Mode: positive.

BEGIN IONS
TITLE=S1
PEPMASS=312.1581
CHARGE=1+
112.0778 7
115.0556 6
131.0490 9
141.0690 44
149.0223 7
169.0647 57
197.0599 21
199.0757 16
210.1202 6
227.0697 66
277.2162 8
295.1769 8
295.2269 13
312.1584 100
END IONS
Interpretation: Ion formula C19H22NO3+; adduct and structure open. Class: Benzodioxoles. Confidence 1.00. RT = 0.7 min.
Assigned peaks: 312.1584: C19H22NO3+ precursor; 227.0697: C14H11O3+ (C5H11N lost); 199.0757: C13H11O2+; 197.0599: C13H9O2+; 169.0647: C12H9O+; 149.0223: C8H5O3+; 141.0690: C11H9+; 131.0490: C9H7O+

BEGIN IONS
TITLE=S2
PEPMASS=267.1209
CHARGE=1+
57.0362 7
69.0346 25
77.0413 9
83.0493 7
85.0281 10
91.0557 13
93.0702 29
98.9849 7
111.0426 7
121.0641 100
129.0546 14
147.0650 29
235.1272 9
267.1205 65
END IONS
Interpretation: Ion formula C14H19O5+; adduct and structure open. Confidence 1.00. RT = 0.5 min.
Assigned peaks: 267.1205: C14H19O5+ precursor; 147.0650: C6H11O4+; 129.0546: C6H9O3+; 121.0641: C8H9O+; 93.0702: C7H9+; 85.0281: C4H5O2+; 83.0493: C5H7O+
Chance of each structure for C14H20O6 [M+H-H2O]+: Cc1ccc(C2OC(CO)C(O)C(C(O)CO)O2)cc1, p=6%; Cc1ccc(C2OCC(O)C(C(O)C(O)CO)O2)cc1, p=6%; something else, p=88%

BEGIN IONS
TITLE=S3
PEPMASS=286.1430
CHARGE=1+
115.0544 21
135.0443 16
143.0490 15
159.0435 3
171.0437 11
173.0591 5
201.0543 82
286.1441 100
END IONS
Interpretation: Piperine, C17H19NO3, [M+H]+, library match (level 2). SMILES O1COc2ccc(C=CC=CC(=O)N3CCCCC3)cc21. Compound class: Alkaloids and derivatives. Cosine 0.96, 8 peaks. RT = 0.6 min.
Assigned peaks: 286.1441: C17H20NO3+ precursor; 201.0543: C12H9O3+ (*C(=O)C=CC=Cc1ccc2c(c1)OCO2); 173.0591: C11H9O2+ (*C=CC=Cc1ccc2c(c1)OCO2); 171.0437: C11H7O2+; 159.0435: C10H7O2+; 143.0490: C10H7O+; 135.0443: C8H7O2+; 115.0544: C9H7+

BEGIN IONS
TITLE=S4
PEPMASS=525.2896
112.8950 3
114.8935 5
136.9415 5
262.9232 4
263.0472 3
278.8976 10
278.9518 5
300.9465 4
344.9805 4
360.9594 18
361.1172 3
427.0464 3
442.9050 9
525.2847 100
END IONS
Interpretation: No annotation. RT = 0.4 min

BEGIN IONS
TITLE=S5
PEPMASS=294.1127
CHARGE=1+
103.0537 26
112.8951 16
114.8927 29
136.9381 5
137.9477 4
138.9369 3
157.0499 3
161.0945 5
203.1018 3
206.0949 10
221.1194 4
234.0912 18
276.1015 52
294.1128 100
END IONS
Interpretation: C18H15NO3, seen as [M+H]+; assigned to oxaprozin, O=C(O)CCc1nc(-c2ccccc2)c(-c2ccccc2)o1. Class: Azoles. Confidence 0.95. RT = 0.4 min.
Assigned peaks: 294.1128: C18H16NO3+ precursor; 276.1015: C18H14NO2+ (H2O lost); 234.0912: C16H12NO+ (*Cc1nc(-c2ccccc2)c(-c2ccccc2)o1); 206.0949: C15H12N+ (C3H4O3 lost); 103.0537: C8H7+
Chance of each structure for C18H15NO3 [M+H]+: oxaprozin, O=C(O)CCc1nc(-c2ccccc2)c(-c2ccccc2)o1, p=95%; something else, p=5%

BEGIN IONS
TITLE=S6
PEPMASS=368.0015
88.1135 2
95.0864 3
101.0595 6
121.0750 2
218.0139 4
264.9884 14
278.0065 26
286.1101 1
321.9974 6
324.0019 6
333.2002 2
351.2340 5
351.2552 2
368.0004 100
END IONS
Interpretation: Unknown. RT = 0.5 min

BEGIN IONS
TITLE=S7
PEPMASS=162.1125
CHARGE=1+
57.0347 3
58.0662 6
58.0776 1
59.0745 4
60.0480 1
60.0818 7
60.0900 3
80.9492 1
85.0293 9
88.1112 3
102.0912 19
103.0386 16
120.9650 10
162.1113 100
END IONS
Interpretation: Ion formula C7H16NO3+; adduct and structure open. Confidence 1.00. RT = 0.4 min.
Assigned peaks: 162.1113: C7H16NO3+ precursor; 103.0386: C4H7O3+ (C3H9N lost); 102.0912: C5H12NO+ (C2H4O2 lost); 88.1112: C5H14N+ (C2H2O3 lost); 85.0293: C4H5O2+ (C3H11NO lost); 60.0818: C3H10N+

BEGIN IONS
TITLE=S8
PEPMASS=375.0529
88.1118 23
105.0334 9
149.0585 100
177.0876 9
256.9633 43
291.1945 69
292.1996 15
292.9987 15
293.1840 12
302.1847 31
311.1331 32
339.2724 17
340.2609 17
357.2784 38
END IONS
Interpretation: No annotation. RT = 0.6 min

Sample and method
Method: QTOF positive mode
Run type: pooled QC
Dataset: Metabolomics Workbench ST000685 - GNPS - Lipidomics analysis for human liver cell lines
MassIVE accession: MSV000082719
